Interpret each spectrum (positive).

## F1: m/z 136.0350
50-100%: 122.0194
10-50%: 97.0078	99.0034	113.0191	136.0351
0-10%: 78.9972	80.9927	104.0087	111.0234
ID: Unassigned. RT = 1.7 min

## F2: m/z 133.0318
50-100%: 61.0110 [C2H5S+]	87.0265 [C4H7S+]
10-50%: 85.0286 [C4H5O2+]	133.0320 [precursor]
0-10%: 53.0390 [C4H5+]	57.0339 [C3H5O+]	58.9954 [C2H3S+]	77.0056 [C2H5OS+]	85.0108 [C4H5S+]	105.0372 [C4H9OS+]
ID: Composition C5H9O2S+; not identified further. Class: Lactones. RT = 2.0 min

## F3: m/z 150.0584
50-100%: 56.0499 [C3H6N+]	61.0110 [C2H5S+]	104.0530 [C4H10NS+]	122.0194	133.0320 [C5H9O2S+]
10-50%: 87.0265 [C4H7S+]	99.0034	102.0552 [C4H8NO2+]	132.0037	150.0588 [precursor]
ID: [M+H]+ of C5H11NO2S: Methionine, CSCCC(N)C(=O)O. Class: Carboxylic acids and derivatives. RT = 2.1 min.
Chance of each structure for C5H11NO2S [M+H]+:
  Methionine, CSCCC(N)C(=O)O, p=90%
  none of these, p=10%

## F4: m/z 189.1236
50-100%: 70.0654 [C4H8N+]	112.0761 [C6H10NO+]	189.1234 [precursor]
10-50%: 84.0811 [C5H10N+]	172.0966 [C8H14NO3+]
0-10%: 62.9455	126.0916 [C7H12NO+]	129.1024 [C6H13N2O+]	165.0091
ID: Likely formula C8H16N2O3 ([M+H]+, ion C8H17N2O3+). RT = 2.2 min.
Chance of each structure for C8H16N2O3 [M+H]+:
  CC(=O)NCCCC(N)CC(=O)O, p=16%
  N-alpha-acetyllysine, CC(=O)NC(CCCCN)C(=O)O, p=11%
  none of these, p=73%

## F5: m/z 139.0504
50-100%: 121.0399 [C6H5N2O+]	139.0505 [precursor]
10-50%: 93.0450 [C5H5N2+]	95.0606 [C5H7N2+]
ID: [M+H]+ of Urocanic acid (C6H6N2O2); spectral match. O=C(O)C=Cc1cnc[nH]1. Belongs to Organoheterocyclic compounds / Azoles. RT = 2.2 min

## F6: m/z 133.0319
50-100%: 61.0110 [C2H5S+]	87.0265 [C4H7S+]
10-50%: 104.9078	133.0320 [precursor]
0-10%: 85.0285 [C4H5O2+]	88.0218
ID: Composition C5H9O2S+; not identified further. RT = 2.3 min

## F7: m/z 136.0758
50-100%: 91.0544 [C7H7+]
10-50%: 119.0494 [C8H7O+]	136.0758 [precursor]
0-10%: 107.0492 [C7H7O+]	113.0190	122.0194
ID: Composition C8H10NO+; not identified further. May be an in-source fragment. RT = 2.7 min

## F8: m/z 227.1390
50-100%: 227.1392 [precursor]
10-50%: 135.0918 [C8H11N2+]	149.1076 [C9H13N2+]
0-10%: 70.0653 [C4H8N+]	84.0446 [C4H6NO+]	116.0706 [C5H10NO2+]	163.1232 [C10H15N2+]	191.1177 [C11H15N2O+]	203.9388	209.1284 [C11H17N2O2+]
ID: Composition C11H19N2O3+; not identified further. RT = 3.0 min.
Chance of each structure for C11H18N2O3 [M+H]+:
  Cc1nc(C)c(CC(O)C(O)CO)nc1C (in silico), p=13%
  none of these, p=87%

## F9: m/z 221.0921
50-100%: 130.0654 [C9H8N+]	158.0601 [C10H8NO+]	175.0869 [C10H11N2O+]
10-50%: 132.0449 [C8H6NO+]	157.0765 [C10H9N2+]	221.0917 [precursor]
0-10%: 108.9885	204.0661 [C11H10NO3+]
ID: Likely formula C11H12N2O3 ([M+H]+, ion C11H13N2O3+). Class: Indoles and derivatives. RT = 3.0 min.
Chance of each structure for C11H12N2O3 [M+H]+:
  Oxindolylalanine, NC(CC1C(=O)Nc2ccccc21)C(=O)O, p=38%
  O=C(O)C1CC2c3ccccc3NOC2N1, p=4%
  2-(3-amino-2-oxo-3,4-dihydro-1H-quinolin-4-yl)acetic acid, NC1C(=O)Nc2ccccc2C1CC(=O)O, p=4%
  O=C(O)C1CC2(O)c3ccccc3NC2N1, p=3%
  none of these, p=51%

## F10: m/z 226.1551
50-100%: 125.0712 [C6H9N2O+]	209.1287 [C11H17N2O2+]	226.1553 [precursor]
10-50%: 70.0654 [C4H8N+]	154.0736 [C7H10N2O2+•]
0-10%: 84.0810 [C5H10N+]
ID: Likely formula C11H19N3O2 ([M+H]+, ion C11H20N3O2+). Class: Carboxylic acids and derivatives. RT = 3.5 min.
Chance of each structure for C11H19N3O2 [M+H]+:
  NCCCCC1NC(=O)C2CCCN2C1=O, p=30%
  none of these, p=70%

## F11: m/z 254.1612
50-100%: 254.1615 [precursor]
10-50%: 70.0653 [C4H8N+]	98.0604 [C5H8NO+]	167.1182 [C9H15N2O+]	194.1292 [C10H16N3O+]	195.1130 [C10H15N2O2+]
0-10%: 84.9598	125.0712 [C6H9N2O+]	212.9470	237.1359 [C11H17N4O2+]
ID: Composition C11H20N5O2+; not identified further. Class: Carboxylic acids and derivatives. RT = 3.6 min

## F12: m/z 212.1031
50-100%: 125.0712 [C6H9N2O+]	195.0767 [C9H11N2O3+]
10-50%: 70.0654 [C4H8N+]	153.0658 [C7H9N2O2+]	212.1032 [precursor]
ID: Likely formula C9H13N3O3 ([M+H]+, ion C9H14N3O3+). Class: Carboxylic acids and derivatives. RT = 3.7 min.
Chance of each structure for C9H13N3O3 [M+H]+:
  NC(=O)CC1NC(=O)C2CCCN2C1=O (in silico), p=12%
  none of these, p=88%

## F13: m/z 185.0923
50-100%: 70.0654 [C4H8N+]	185.0924 [precursor]
10-50%: 60.0448 [C2H6NO+]	84.9599	139.0868 [C7H11N2O+]	157.0974 [C7H13N2O2+]
0-10%: 98.0603 [C5H8NO+]	117.9797	125.0710 [C6H9N2O+]	167.0820 [C8H11N2O2+]
ID: Composition C8H13N2O3+; not identified further. Class: Carboxylic acids and derivatives. RT = 4.0 min.
Chance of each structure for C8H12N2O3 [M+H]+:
  O=C1NC(CO)C(=O)N2CCCC12, p=47%
  none of these, p=53%

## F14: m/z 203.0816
50-100%: 130.0654 [C9H8N+]	157.0762 [C10H9N2+]	203.0818 [precursor]
0-10%: 86.0969	178.8443	192.8439
ID: Likely formula C11H10N2O2 ([M+H]+, ion C11H11N2O2+). RT = 4.0 min.
Chance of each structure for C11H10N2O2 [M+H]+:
  Imino-tryptophan, N=C(Cc1c[nH]c2ccccc12)C(=O)O, p=7%
  2-(4-phenyl-1H-imidazol-5-yl)acetic acid, O=C(O)Cc1[nH]cnc1-c1ccccc1, p=4%
  none of these, p=89%

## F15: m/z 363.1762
50-100%: 345.1664 [C15H25N2O7+]	363.1767 [precursor]
10-50%: 135.0442 [C8H7O2+]	303.1554 [C13H23N2O6+]	327.1549 [C15H23N2O6+]
0-10%: 82.0653 [C5H8N+]	152.0707 [C8H10NO2+]	249.1237 [C13H17N2O3+]	257.1141 [C11H17N2O5+]	275.1232
ID: Formula only (level 4): C15H26N2O8, [M+H]+. RT = 4.1 min

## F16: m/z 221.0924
50-100%: 130.0654 [C9H8N+]	175.0868 [C10H11N2O+]	221.0918 [precursor]
10-50%: 132.0446 [C8H6NO+]	157.0761 [C10H9N2+]	158.0603 [C10H8NO+]	203.0817 [C11H11N2O2+]
0-10%: 204.0659 [C11H10NO3+]
ID: Likely formula C11H12N2O3 ([M+H]+, ion C11H13N2O3+). Class: Indoles and derivatives. RT = 4.1 min.
Chance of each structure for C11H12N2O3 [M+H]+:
  Oxindolylalanine, NC(CC1C(=O)Nc2ccccc21)C(=O)O, p=37%
  O=C(O)C1CC2c3ccccc3NOC2N1, p=4%
  2-(3-amino-2-oxo-3,4-dihydro-1H-quinolin-4-yl)acetic acid, NC1C(=O)Nc2ccccc2C1CC(=O)O, p=4%
  O=C(O)C1CC2(O)c3ccccc3NC2N1, p=3%
  none of these, p=52%

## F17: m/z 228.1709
50-100%: 211.1445 [C11H19N2O2+]	228.1712 [precursor]
10-50%: 72.0810 [C4H10N+]	84.0810 [C5H10N+]	99.0920 [C5H11N2+]	127.0867 [C6H11N2O+]
0-10%: 85.0399 [C3H5N2O+]	112.0760 [C6H10NO+]	138.1279 [C9H16N+]	183.1504 [C10H19N2O+]
ID: Composition C11H22N3O2+; not identified further. Class: Carboxylic acids and derivatives. RT = 4.4 min.
Chance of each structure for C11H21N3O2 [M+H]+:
  3-(4-aminobutyl)-6-propan-2-ylpiperazine-2,5-dione, CC(C)C1NC(=O)C(CCCCN)NC1=O (in silico), p=10%
  none of these, p=90%

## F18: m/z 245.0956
50-100%: 125.0712 [C6H9N2O+]	181.0974 [C9H13N2O2+]	245.0959 [precursor]
10-50%: 70.0654 [C4H8N+]	84.0443 [C4H6NO+]	153.1026 [C8H13N2O+]	227.0839
0-10%: 153.0659 [C7H9N2O2+]
ID: Likely formula C10H16N2O3S ([M+H]+, ion C10H17N2O3S+). RT = 4.6 min.
Chance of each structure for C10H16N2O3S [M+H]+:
  Cyclo(L-Pro-OMet), C[S+]([O-])CCC1NC(=O)C2CCCN2C1=O, p=49%
  none of these, p=51%

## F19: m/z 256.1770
50-100%: 256.1770 [precursor]
10-50%: 98.0602 [C5H8NO+]	169.1338 [C9H17N2O+]	197.1285 [C10H17N2O2+]
0-10%: 70.0653 [C4H8N+]	70.9398	72.0809 [C4H10N+]	124.1127 [C8H14N+]	152.1074 [C9H14NO+]	200.8368
ID: Likely formula C11H21N5O2 ([M+H]+, ion C11H22N5O2+). Class: Carboxylic acids and derivatives. RT = 4.6 min.
Chance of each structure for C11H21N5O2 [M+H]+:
  CC(C)C1NC(=O)C(CCCNC(=N)N)NC1=O (in silico), p=20%
  none of these, p=80%

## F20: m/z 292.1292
50-100%: 136.0758 [C8H10NO+]	275.1026 [C14H15N2O4+]
10-50%: 84.0445 [C4H6NO+]	91.0542 [C7H7+]	107.0493 [C7H7O+]	119.0493 [C8H7O+]	247.1082 [C13H15N2O3+]
0-10%: 292.1282 [precursor]
ID: Composition C14H18N3O4+; not identified further. Class: Carboxylic acids and derivatives. RT = 4.8 min.
Chance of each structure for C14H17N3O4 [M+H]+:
  NC(=O)CCC1NC(=O)C(Cc2ccc(O)cc2)NC1=O (in silico), p=12%
  none of these, p=88%

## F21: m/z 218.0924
50-100%: 145.0762 [C9H9N2+]
10-50%: 172.0871 [C10H10N3+]	218.0926 [precursor]
0-10%: 74.0238 [C2H4NO2+]
ID: Likely formula C11H11N3O2 ([M+H]+, ion C11H12N3O2+). RT = 4.8 min.
Chance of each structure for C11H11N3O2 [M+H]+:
  O=C(O)C1Cc2c([nH]c3ncccc23)CN1, p=13%
  2-amino-3-quinoxalin-2-ylpropanoic acid, NC(Cc1cnc2ccccc2n1)C(=O)O, p=4%
  none of these, p=83%

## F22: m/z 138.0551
50-100%: 96.0446 [C5H6NO+]	138.0553 [precursor]
10-50%: 69.0337 [C4H5O+]	82.0652 [C5H8N+]
0-10%: 121.0281 [C7H5O2+]
ID: Composition C7H8NO2+; not identified further. RT = 4.9 min

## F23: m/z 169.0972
50-100%: 70.0654 [C4H8N+]	169.0974 [precursor]
10-50%: 72.0445 [C3H6NO+]	98.0603 [C5H8NO+]
0-10%: 141.1022 [C7H13N2O+]
ID: Composition C8H13N2O2+; not identified further. Class: Carboxylic acids and derivatives. RT = 4.9 min

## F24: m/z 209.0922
50-100%: 70.0654 [C4H8N+]	209.0923 [precursor]
10-50%: 84.0446 [C4H6NO+]	112.0393 [C5H6NO2+]	181.0974 [C9H13N2O2+]
0-10%: 125.0708 [C6H9N2O+]
ID: Composition C10H13N2O3+; not identified further. Class: Carboxylic acids and derivatives. RT = 5.1 min

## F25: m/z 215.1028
50-100%: 197.0922 [C9H13N2O3+]
10-50%: 72.0810 [C4H10N+]	85.0398 [C3H5N2O+]	86.0966 [C5H12N+]	99.0919 [C5H11N2+]	127.0868 [C6H11N2O+]
0-10%: 70.0653 [C4H8N+]	82.0651 [C5H8N+]	155.0809 [C7H11N2O2+]	215.1030 [precursor]
ID: Likely formula C9H14N2O4 ([M+H]+, ion C9H15N2O4+). Class: Carboxylic acids and derivatives. RT = 5.2 min.
Chance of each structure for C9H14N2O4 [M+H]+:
  Cairomycin A, CC(C)C1NC(=O)C(CC(=O)O)NC1=O, p=10%
  none of these, p=90%

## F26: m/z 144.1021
50-100%: 84.0810 [C5H10N+]	84.9599	85.0650 [C5H9O+]
10-50%: 102.9703
0-10%: 56.9652	102.0916 [C5H12NO+]	126.0914 [C7H12NO+]	144.1024 [precursor]
ID: Composition C7H14NO2+; not identified further. RT = 5.2 min

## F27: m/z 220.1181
50-100%: 90.0552 [C3H8NO2+]	220.1182 [precursor]
10-50%: 72.0447 [C3H6NO+]	98.0237 [C4H4NO2+]	124.0759 [C7H10NO+]	184.0974 [C9H14NO3+]	202.1074 [C9H16NO4+]
0-10%: 70.0293	85.0648	116.0346 [C4H6NO3+]
ID: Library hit: pantothenic acid; C9H17NO5; [M+H]+; CC(C)(CO)C(O)C(=O)NCCC(=O)O. (Organic oxygen compounds > Organooxygen compounds). RT = 5.2 min

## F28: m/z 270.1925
50-100%: 270.1927 [precursor]
10-50%: 98.0602 [C5H8NO+]	183.1492 [C10H19N2O+]	211.1446 [C11H19N2O2+]
0-10%: 70.0654 [C4H8N+]	71.0494 [C4H7O+]	86.0968 [C5H12N+]	138.1277 [C9H16N+]	166.1231 [C10H16NO+]	253.1659 [C12H21N4O2+]
ID: Likely formula C12H23N5O2 ([M+H]+, ion C12H24N5O2+). Class: Carboxylic acids and derivatives. RT = 5.2 min.
Chance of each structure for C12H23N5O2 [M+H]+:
  cyclo(L-Leu-Arg), CC(C)CC1NC(=O)C(CCCNC(=N)N)NC1=O, p=44%
  CCC(C)C1NC(=O)C(CCCNC(=N)N)NC1=O (in silico), p=7%
  none of these, p=49%

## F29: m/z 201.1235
50-100%: 86.0966 [C5H12N+]	173.1287 [C8H17N2O2+]	201.1236 [precursor]
10-50%: 60.0448 [C2H6NO+]	128.1071 [C7H14NO+]	153.1025	183.1132 [C9H15N2O2+]
0-10%: 72.0447	114.0916 [C6H12NO+]	155.1177 [C8H15N2O+]
ID: Level 3: related to the [M+H]+ ion of Ser-Ile, CCC(C)C(NC(=O)C(N)CO)C(=O)O, with -H2O (-18.0106 Da). 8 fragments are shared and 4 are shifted. Ion formula C9H17N2O3+. The formula is firmer than the structure. RT = 5.3 min

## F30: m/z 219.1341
50-100%: 60.0448 [C2H6NO+]	86.0966 [C5H12N+]	132.1022 [C6H14NO2+]
10-50%: 173.1289 [C8H17N2O2+]	219.1346 [precursor]
ID: Putatively Serylleucine (C9H18N2O4, [M+H]+): CC(C)CC(NC(=O)C(N)CO)C(=O)O Isomers are not excluded. Belongs to Organic acids and derivatives / Carboxylic acids and derivatives. RT = 5.4 min

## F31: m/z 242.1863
50-100%: 242.1871 [precursor]
10-50%: 84.0810 [C5H10N+]	225.1605 [C12H21N2O2+]
0-10%: 86.0967 [C5H12N+]	113.1077 [C6H13N2+]	141.1027 [C7H13N2O+]	192.9095	222.0654
ID: Composition C12H24N3O2+; not identified further. RT = 5.4 min

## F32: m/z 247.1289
50-100%: 86.0966 [C5H12N+]	201.1237 [C9H17N2O3+]
10-50%: 69.0701 [C5H9+]	88.0395 [C3H6NO2+]	132.1021 [C6H14NO2+]	166.0870 [C9H12NO2+]	212.0921 [C10H14NO4+]	229.1189 [C10H17N2O4+]	247.1299 [precursor]
0-10%: 110.0240 [C5H4NO2+]
ID: Likely formula C10H18N2O5 ([M+H]+, ion C10H19N2O5+). RT = 5.4 min.
Chance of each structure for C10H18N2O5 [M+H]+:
  beta-Aspartylleucine, CC(C)CC(NC(=O)CC(N)C(=O)O)C(=O)O, p=43%
  Asp-Ile, CCC(C)C(NC(=O)C(N)CC(=O)O)C(=O)O, p=3%
  none of these, p=54%

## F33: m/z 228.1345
50-100%: 211.1080 [C10H15N2O3+]
10-50%: 85.0398 [C3H5N2O+]	113.1074 [C6H13N2+]	141.1024 [C7H13N2O+]
0-10%: 69.0701 [C5H9+]	96.0809 [C6H10N+]	169.0971 [C8H13N2O2+]	228.1349 [precursor]
ID: Likely formula C10H17N3O3 ([M+H]+, ion C10H18N3O3+). Class: Carboxylic acids and derivatives. RT = 5.5 min.
Chance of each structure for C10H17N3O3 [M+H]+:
  Cordycedipeptide A, CCC(C)C1NC(=O)C(CC(N)=O)NC1=O, p=39%
  CC(C)CC1NC(=O)C(CC(N)=O)NC1=O, p=20%
  none of these, p=41%

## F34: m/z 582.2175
50-100%: 70.0654 [C4H8N+]	167.0819 [C8H11N2O2+]	484.2414 [C21H34N5O8+]	582.2186 [precursor]
10-50%: 344.1819 [C15H26N3O6+]
0-10%: 441.1977
ID: Likely formula C21H36N5O12P ([M+H]+, ion C21H37N5O12P+). RT = 5.5 min

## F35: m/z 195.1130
50-100%: 70.0654 [C4H8N+]	195.1131 [precursor]
10-50%: 98.0603 [C5H8NO+]
0-10%: 138.0663
ID: Composition C10H15N2O2+; not identified further. Class: Carboxylic acids and derivatives. RT = 5.6 min

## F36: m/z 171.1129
50-100%: 72.0810 [C4H10N+]	171.1131 [precursor]
10-50%: 55.0546 [C4H7+]	72.0446 [C3H6NO+]	88.9526	98.0966 [C6H12N+]	100.1122 [C6H14N+]	126.0914 [C7H12NO+]	142.1467	143.1181 [C7H15N2O+]
ID: Composition C8H15N2O2+; not identified further. Class: Carboxylic acids and derivatives. RT = 5.7 min

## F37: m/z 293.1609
50-100%: 293.1612 [precursor]
10-50%: 83.0606 [C4H7N2+]	95.0606 [C5H7N2+]	219.1604 [C12H19N4+]	247.1556 [C13H19N4O+]	275.1507 [C14H19N4O2+]
0-10%: 69.0450 [C3H5N2+]	134.0713 [C7H8N3+]	137.1073 [C8H13N2+]	265.1658 [C13H21N4O2+]
ID: Composition C14H21N4O3+; not identified further. Class: Carboxylic acids and derivatives. RT = 5.7 min.
Chance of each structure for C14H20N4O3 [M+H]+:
  CC(C)CC1NC=CN(C(Cc2cnc[nH]2)C(=O)O)C1=O (in silico), p=10%
  none of these, p=90%

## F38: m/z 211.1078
50-100%: 141.1024 [C7H13N2O+]
10-50%: 85.0399 [C3H5N2O+]	96.0809 [C6H10N+]	113.1077 [C6H13N2+]	169.0974 [C8H13N2O2+]	211.1080 [precursor]
0-10%: 73.8977	113.0343 [C4H5N2O2+]	128.9509	141.8814
ID: Composition C10H15N2O3+; not identified further. Class: Carboxylic acids and derivatives. RT = 5.7 min.
Chance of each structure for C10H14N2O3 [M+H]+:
  1-acetyl-3-(2-methylpropylidene)piperazine-2,5-dione, CC(=O)N1CC(=O)NC(=CC(C)C)C1=O, p=15%
  none of these, p=85%

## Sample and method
Species: Camellia sinensis
Acquired on: Thermo Q-Exactive Focus
Study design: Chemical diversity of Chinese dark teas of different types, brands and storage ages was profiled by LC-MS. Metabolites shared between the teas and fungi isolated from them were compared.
Sample: material: dark tea leaves
Dataset: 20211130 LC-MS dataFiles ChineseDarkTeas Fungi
Keywords: Chinese dark teas, fungi
Accession: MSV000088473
